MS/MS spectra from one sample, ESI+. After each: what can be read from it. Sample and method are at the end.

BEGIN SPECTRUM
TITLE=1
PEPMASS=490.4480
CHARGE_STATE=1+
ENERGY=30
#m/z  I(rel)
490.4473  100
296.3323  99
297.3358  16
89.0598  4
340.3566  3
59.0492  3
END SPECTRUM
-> Likely formula C28H59NO5 ([M+H]+, ion C28H60NO5+). Class: Organonitrogen compounds. Observed at 6.3 min.
Fragment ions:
  296.3323 C20H42N+ (loss of C8H18O5)
  490.4473 C28H60NO5+ (precursor)
Ranked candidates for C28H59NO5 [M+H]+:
  CCCCCCCCCCCCCCCCCCNCCOCCOCCOCCOCCO (in silico), p=17%
  not listed, p=83%

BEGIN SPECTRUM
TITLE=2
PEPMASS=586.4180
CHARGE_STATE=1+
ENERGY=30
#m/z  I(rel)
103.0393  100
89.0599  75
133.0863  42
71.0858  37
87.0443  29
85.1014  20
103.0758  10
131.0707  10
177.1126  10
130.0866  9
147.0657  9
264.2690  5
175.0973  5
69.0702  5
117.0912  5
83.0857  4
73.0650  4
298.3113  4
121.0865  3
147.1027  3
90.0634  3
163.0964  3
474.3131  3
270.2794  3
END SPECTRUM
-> Composition C28H60NO11+; not identified further. Observed at 6.5 min.
Fragment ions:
  69.0702 C5H9+
  71.0858 C5H11+
  85.1014 C6H13+
  87.0443 C4H7O2+
  89.0599 C4H9O2+
  103.0393 C4H7O3+
  103.0758 C5H11O2+
  117.0912 C6H13O2+
  131.0707 C6H11O3+
  133.0863 C6H13O3+
  147.0657 C6H11O4+
  175.0973 C8H15O4+
  177.1126 C8H17O4+
  264.2690 C18H34N+

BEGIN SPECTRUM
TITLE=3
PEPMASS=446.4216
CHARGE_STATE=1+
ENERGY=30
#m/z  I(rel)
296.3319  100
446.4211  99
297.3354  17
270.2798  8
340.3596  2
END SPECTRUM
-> Likely formula C26H55NO4 ([M+H]+, ion C26H56NO4+). Class: Organonitrogen compounds. Observed at 6.3 min.
Fragment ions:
  270.2798 C17H36NO+ (loss of C9H20O3)
  296.3319 C20H42N+ (loss of C6H14O4)
  446.4211 C26H56NO4+ (precursor)
Ranked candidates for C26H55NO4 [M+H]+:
  CCCCCCCCCCCCCCCCCCNCCOCCOCCOCCO (in silico), p=18%
  not listed, p=82%

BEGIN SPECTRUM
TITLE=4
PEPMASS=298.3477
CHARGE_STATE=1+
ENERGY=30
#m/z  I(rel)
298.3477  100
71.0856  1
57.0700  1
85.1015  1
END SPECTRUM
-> Composition C20H44N+; not identified further. Class: Organonitrogen compounds. Observed at 6.4 min.
Fragment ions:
  57.0700 C4H9+
  71.0856 C5H11+
  85.1015 C6H13+
  298.3477 C20H44N+ (precursor)

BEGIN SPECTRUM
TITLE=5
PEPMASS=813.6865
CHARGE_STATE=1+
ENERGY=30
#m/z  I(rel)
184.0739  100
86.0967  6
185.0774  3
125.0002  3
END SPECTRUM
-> Level 3: SM 42:2;O2 | C47H93N2O6P | [M+H]+. Only the total of carbons and double bonds is known. Observed at 6.3 min.
Fragment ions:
  86.0967 C5H12N+
  184.0739 C5H15NO4P+

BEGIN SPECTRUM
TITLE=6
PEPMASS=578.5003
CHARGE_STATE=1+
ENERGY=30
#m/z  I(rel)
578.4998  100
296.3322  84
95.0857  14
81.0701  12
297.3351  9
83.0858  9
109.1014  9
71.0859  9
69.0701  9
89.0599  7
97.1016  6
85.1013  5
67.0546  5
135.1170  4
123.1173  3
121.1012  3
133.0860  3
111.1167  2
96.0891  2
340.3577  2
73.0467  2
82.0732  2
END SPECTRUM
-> The ion is best explained as C32H68NO7+. Observed at 6.3 min.
Fragment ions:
  67.0546 C5H7+
  69.0701 C5H9+
  71.0859 C5H11+
  81.0701 C6H9+
  83.0858 C6H11+
  85.1013 C6H13+
  95.0857 C7H11+
  97.1016 C7H13+
  109.1014 C8H13+
  123.1173 C9H15+
  135.1170 C10H15+
  296.3322 C20H42N+
  578.4998 C32H68NO7+ (precursor)

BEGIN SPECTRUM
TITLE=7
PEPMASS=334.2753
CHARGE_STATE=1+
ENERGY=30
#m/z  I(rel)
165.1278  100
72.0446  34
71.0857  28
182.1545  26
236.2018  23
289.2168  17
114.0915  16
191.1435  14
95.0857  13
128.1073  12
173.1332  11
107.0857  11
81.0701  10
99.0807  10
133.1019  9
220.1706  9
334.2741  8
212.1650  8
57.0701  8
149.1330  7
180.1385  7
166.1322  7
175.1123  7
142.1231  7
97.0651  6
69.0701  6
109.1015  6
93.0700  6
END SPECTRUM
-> Tentative composition C21H36NO2+. Observed at 6.4 min.
Fragment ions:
  57.0701 C4H9+
  69.0701 C5H9+
  71.0857 C5H11+
  72.0446 C3H6NO+
  81.0701 C6H9+
  93.0700 C7H9+
  95.0857 C7H11+
  97.0651 C6H9O+
  99.0807 C6H11O+
  107.0857 C8H11+
  109.1015 C8H13+
  114.0915 C6H12NO+
  128.1073 C7H14NO+
  133.1019 C10H13+
  142.1231 C8H16NO+ (loss of C13H20O)
  149.1330 C11H17+ (loss of C10H19NO2)
  165.1278 C11H17O+ (loss of C10H19NO)
  173.1332 C13H17+ (loss of C8H19NO2)
  175.1123 C12H15O+ (loss of C9H21NO)
  180.1385 C11H18NO+ (loss of C10H18O)
  182.1545 C11H20NO+ (loss of C10H16O)
  191.1435 C13H19O+ (loss of C8H17NO)
  212.1650 C12H22NO2+ (loss of C9H14)
  220.1706 C14H22NO+ (loss of C7H14O)
  236.2018 C15H26NO+ (loss of C6H10O)
  289.2168 C19H29O2+ (loss of C2H7N)
  334.2741 C21H36NO2+ (precursor)

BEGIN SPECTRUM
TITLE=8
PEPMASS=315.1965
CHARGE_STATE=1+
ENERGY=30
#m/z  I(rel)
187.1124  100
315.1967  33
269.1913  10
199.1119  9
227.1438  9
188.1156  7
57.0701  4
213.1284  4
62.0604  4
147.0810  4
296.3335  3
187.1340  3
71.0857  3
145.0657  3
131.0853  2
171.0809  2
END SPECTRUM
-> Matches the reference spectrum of 1,4a-dimethyl-9-oxo-7-propan-2-yl-3,4,10,10a-tetrahydro-2H-phenanthrene-1-carboxylic acid. Formula C20H26O3, ion [M+H]+, structure CC(C)c1ccc2c(c1)C(=O)CC1C(C)(C(=O)O)CCCC21C. A positional isomer or stereoisomer could give the same spectrum. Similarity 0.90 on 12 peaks. Observed at 6.3 min.
Fragment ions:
  131.0853 C10H11+ (loss of C10H16O3)
  145.0657 C10H9O+ (loss of C10H18O2)
  147.0810 C10H11O+ (loss of C10H16O2)
  171.0809 C12H11O+ (loss of C8H16O2)
  187.1124 C13H15O+ (loss of C7H12O2)
  199.1119 C14H15O+ (loss of C6H12O2)
  213.1284 C15H17O+ (loss of C5H10O2)
  227.1438 C16H19O+ (loss of C4H8O2)
  269.1913 C19H25O+ (loss of CH2O2)
  315.1967 C20H27O3+ (precursor)

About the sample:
Mass spectrometer: Thermo Orbitrap Exploris 120
Study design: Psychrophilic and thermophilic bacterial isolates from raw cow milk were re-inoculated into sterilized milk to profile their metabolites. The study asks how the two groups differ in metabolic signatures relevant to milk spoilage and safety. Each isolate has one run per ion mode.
Run details: treatment: thermophilic isolate inoculated, 55 C for 48 hours; material: sterilized milk culture; method: positive ion mode; strain: isolate FR1; group: thermophile
Study: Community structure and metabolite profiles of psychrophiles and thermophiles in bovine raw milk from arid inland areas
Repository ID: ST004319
